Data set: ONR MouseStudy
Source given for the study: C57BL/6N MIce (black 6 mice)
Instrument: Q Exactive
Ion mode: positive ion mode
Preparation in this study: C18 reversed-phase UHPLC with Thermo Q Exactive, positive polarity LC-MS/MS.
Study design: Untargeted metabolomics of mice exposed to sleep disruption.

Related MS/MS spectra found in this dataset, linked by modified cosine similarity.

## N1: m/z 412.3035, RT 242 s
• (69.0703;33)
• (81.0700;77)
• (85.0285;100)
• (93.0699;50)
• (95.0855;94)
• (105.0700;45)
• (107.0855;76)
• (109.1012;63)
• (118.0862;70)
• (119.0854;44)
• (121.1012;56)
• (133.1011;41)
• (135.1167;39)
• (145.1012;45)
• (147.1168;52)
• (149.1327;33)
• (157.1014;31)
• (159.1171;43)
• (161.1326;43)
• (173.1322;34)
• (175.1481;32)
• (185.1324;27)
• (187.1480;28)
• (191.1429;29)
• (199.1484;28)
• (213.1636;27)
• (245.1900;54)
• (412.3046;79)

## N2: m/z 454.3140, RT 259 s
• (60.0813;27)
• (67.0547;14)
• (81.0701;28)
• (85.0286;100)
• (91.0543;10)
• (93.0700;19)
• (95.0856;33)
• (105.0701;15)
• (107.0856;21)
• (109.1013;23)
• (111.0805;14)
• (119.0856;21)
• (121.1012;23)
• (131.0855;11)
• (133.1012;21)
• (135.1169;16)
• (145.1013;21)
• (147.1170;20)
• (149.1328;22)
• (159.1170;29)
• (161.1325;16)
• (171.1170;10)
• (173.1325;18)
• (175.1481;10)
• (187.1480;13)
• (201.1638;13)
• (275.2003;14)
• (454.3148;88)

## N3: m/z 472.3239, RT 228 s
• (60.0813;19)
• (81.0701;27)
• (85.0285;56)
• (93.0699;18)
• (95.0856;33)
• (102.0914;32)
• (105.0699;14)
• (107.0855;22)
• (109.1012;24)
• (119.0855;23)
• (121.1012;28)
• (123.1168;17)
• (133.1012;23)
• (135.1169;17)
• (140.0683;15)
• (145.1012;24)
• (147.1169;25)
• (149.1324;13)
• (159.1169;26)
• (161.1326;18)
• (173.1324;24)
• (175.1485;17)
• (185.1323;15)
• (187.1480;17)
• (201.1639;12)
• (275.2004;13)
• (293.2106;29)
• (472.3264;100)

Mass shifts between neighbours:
N3 - N2: 18.0099 (+H2O)
N2 - N1: 42.0105 (+C2H2O)

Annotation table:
N2: Level 3: CAR 18:3;O2 | C25H43NO6 | [M+H]+. The places of the oxygens and of any double bond are not determined.
N3: Ion formula C25H46NO7+; adduct and structure open. Class: Fatty Acyls.
N1: Lipid: CAR 16:2;O (C23H41NO5, [M+H]+).
